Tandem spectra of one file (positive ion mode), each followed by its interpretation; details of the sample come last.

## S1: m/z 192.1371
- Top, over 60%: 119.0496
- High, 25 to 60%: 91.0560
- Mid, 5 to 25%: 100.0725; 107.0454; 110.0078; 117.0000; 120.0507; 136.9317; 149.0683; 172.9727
The ion is C12H18NO+. Retention time: 296 s.
Peaks: m/z 119.0496 C8H7O+

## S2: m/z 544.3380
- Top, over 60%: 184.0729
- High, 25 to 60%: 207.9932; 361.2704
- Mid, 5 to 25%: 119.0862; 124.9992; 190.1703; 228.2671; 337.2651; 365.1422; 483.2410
Lipid: LPC 20:4 (C28H50NO7P, [M+H]+). Retention time: 373 s.
Peaks: m/z 361.2704 C23H37O3+; m/z 228.2671 C15H34N+; m/z 184.0729 C5H15NO4P+; m/z 124.9992 C2H6O4P+; m/z 119.0862 C9H11+

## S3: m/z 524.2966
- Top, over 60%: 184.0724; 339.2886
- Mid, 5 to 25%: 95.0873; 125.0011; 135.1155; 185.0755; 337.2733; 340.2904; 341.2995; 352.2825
[M+H]+ of LPS 18:1, C24H46NO9P. Retention time: 378 s.
Peaks: m/z 352.2825 C21H38NO3+; m/z 339.2886 C21H39O3+; m/z 337.2733 C21H37O3+; m/z 184.0724 C5H15NO4P+; m/z 135.1155 C10H15+

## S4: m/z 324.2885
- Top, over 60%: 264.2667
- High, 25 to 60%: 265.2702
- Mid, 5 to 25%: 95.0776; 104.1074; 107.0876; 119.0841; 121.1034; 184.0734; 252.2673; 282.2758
The ion is C20H38NO2+. Retention time: 424 s.
Peaks: m/z 264.2667 C18H34N+; m/z 252.2673 C17H34N+; m/z 119.0841 C9H11+; m/z 104.1074 C5H14NO+

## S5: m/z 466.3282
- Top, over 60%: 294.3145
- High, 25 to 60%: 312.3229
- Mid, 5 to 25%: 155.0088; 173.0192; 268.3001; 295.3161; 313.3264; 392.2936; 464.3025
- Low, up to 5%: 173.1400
C23H49NO6P+; most likely C23H48NO6P as [M+H]+. No structure assigned. Likely class: Glycerophospholipids. Retention time: 436 s.
Ranked candidates for C23H48NO6P [M+H]+: 9% CCCCCCCCC=CCCCCCCCCNCCOP(=O)(O)OCC(O)CO (in silico); 91% other
Peaks: m/z 392.2936 C20H43NO4P+; m/z 312.3229 C20H42NO+; m/z 294.3145 C20H40N+; m/z 268.3001 C18H38N+; m/z 173.0192 C3H10O6P+; m/z 155.0088 C3H8O5P+

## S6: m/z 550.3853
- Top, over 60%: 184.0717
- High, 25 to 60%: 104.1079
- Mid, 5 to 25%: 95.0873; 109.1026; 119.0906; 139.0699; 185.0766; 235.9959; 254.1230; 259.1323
Level 3: LPC 20:1 | C28H56NO7P | [M+H]+. Retention time: 442 s.
Peaks: m/z 259.1323 C16H19O3+; m/z 184.0717 C5H15NO4P+

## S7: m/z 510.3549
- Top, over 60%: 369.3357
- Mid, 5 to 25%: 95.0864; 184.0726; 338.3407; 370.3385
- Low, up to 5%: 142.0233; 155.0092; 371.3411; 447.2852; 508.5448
The ion is C25H53NO7P+. Likely class: Glycerophospholipids. Retention time: 462 s.
Peaks: m/z 447.2852 C23H44O6P+; m/z 369.3357 C23H45O3+; m/z 338.3407 C22H44NO+; m/z 184.0726 C5H15NO4P+; m/z 155.0092 C3H8O5P+

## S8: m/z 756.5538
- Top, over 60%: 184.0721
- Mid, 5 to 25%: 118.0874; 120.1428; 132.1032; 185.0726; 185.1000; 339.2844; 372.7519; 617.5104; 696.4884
Lipid: PC 34:3 (C42H78NO8P, [M+H]+). Retention time: 465 s.
Peaks: m/z 617.5104 C39H69O5+; m/z 184.0721 C5H15NO4P+

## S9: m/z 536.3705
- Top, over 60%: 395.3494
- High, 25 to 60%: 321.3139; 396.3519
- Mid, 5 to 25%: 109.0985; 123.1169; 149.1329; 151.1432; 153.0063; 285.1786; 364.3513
Fragments are those of a lysophosphatidylethanolamine. Mass fits LPE 22:1, C27H54NO7P, as [M+H]+. Retention time: 467 s.
Peaks: m/z 395.3494 C25H47O3+; m/z 321.3139 C22H41O+; m/z 149.1329 C11H17+; m/z 123.1169 C9H15+

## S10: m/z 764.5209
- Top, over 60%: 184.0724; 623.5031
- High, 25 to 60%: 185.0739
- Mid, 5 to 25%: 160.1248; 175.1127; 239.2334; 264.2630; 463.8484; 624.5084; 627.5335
The ion is C43H75NO8P+. Retention time: 525 s.
Peaks: m/z 627.5335 C41H71O4+; m/z 623.5031 C41H67O4+; m/z 184.0724 C5H15NO4P+

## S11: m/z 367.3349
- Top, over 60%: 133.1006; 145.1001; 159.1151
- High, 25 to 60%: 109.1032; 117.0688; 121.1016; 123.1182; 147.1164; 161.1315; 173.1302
Best ion formula, uncertain: C27H43+. Retention time: 529 s.
Peaks: m/z 161.1315 C12H17+; m/z 159.1151 C12H15+; m/z 147.1164 C11H15+; m/z 145.1001 C11H13+; m/z 133.1006 C10H13+; m/z 121.1016 C9H13+; m/z 117.0688 C9H9+

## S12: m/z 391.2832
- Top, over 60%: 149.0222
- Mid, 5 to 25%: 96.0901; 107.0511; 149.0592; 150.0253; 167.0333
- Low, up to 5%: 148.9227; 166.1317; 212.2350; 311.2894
C24H39O4+; most likely C24H38O4 as [M+H]+. No structure assigned. Likely class: Benzene and substituted derivatives. Retention time: 546 s.
Peaks: m/z 167.0333 C8H7O4+; m/z 149.0592 C9H9O2+; m/z 149.0222 C8H5O3+

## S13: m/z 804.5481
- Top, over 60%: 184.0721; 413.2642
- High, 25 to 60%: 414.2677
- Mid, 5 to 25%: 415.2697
Lipid: PC 38:7 (C46H78NO8P, [M+H]+). Retention time: 549 s.
Peaks: m/z 184.0721 C5H15NO4P+

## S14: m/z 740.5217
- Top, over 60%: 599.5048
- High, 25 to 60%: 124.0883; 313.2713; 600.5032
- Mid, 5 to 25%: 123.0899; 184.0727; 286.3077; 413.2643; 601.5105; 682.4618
The ion is C41H75NO8P+. Likely class: Glycerophospholipids. Retention time: 553 s.
Peaks: m/z 599.5048 C39H67O4+; m/z 413.2643 C19H42O7P+; m/z 313.2713 C19H37O3+; m/z 286.3077 C18H40NO+; m/z 184.0727 C5H15NO4P+

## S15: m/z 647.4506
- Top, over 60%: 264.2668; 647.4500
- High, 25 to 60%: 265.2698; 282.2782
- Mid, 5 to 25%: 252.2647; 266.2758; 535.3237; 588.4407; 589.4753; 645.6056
Not annotated. Retention time: 588 s.

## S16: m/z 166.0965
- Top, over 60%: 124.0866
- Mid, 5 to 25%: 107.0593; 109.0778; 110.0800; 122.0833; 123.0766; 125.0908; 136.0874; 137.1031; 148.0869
C8H12N3O+; most likely C8H11N3O as [M+H]+. No structure assigned. Retention time: 606 s.
Peaks: m/z 148.0869 C8H10N3+; m/z 136.0874 C7H10N3+; m/z 124.0866 C6H10N3+; m/z 107.0593 C6H7N2+

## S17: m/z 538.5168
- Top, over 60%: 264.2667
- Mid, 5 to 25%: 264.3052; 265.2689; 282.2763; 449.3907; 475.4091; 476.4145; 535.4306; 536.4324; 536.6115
[M+H]+ of Cer 18:1;O2/16:0, C34H67NO3 (rule-based lipid annotation). Retention time: 608 s.
Peaks: m/z 282.2763 C18H36NO+; m/z 264.2667 C18H34N+

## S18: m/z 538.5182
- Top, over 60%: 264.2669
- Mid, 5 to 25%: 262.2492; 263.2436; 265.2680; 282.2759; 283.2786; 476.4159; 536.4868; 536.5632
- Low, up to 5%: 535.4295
Lipid: Cer 18:1;O2/16:0 (C34H67NO3, [M+H]+). Double-bond positions are not determined. Retention time: 632 s.
Peaks: m/z 264.2669 C18H34N+

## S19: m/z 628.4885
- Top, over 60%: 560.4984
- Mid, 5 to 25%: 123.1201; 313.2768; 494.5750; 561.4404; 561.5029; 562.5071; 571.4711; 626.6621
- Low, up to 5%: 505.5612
Unknown. Retention time: 670 s.

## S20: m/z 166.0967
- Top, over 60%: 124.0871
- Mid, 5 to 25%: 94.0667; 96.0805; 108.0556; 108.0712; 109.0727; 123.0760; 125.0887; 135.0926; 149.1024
C8H12N3O+; most likely C8H11N3O as [M+H]+. No structure assigned. Retention time: 671 s.
Ranked candidates for C8H11N3O [M+H]+: 7% CC(=O)Nc1ccc(C)c(N)n1 (in silico); 7% CC(=O)Nc1nc(N)ccc1C (in silico); 4% CC(=O)Nc1cc(C)cc(N)n1 (in silico); 82% other
Peaks: m/z 124.0871 C6H10N3+; m/z 108.0556 C5H6N3+; m/z 96.0805 C6H10N+

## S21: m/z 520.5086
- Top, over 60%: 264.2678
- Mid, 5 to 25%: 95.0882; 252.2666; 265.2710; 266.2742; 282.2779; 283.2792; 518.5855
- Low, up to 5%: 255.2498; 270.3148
ceramide; Cer 18:1;O2/16:0; C34H67NO3; [M+H-H2O]+. Retention time: 672 s.
Peaks: m/z 282.2779 C18H36NO+; m/z 270.3148 C18H40N+; m/z 264.2678 C18H34N+; m/z 252.2666 C17H34N+

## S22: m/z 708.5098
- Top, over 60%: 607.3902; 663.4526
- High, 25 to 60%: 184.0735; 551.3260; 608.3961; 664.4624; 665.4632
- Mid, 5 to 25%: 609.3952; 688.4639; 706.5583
Unknown. Retention time: 682 s.

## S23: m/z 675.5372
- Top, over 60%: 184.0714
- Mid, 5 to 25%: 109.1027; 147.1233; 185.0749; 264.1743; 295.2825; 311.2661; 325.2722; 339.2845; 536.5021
[M+H]+ of SM 32:1;O2, C37H75N2O6P (rule-based lipid annotation). Retention time: 796 s.
Peaks: m/z 536.5021 C34H66NO3+; m/z 325.2722 C20H37O3+; m/z 311.2661 C18H35N2O2+; m/z 264.1743 C19H22N+; m/z 184.0714 C5H15NO4P+

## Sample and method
Sample origin: Homo sapiens
Instrument: maXis
Clinical group: cystic fibrosis
Treatment: culture in medium at set pH
Dose: pH 6
Material: cystic fibrosis sputum
Dataset: WinCF pH Experiment Dec 2015
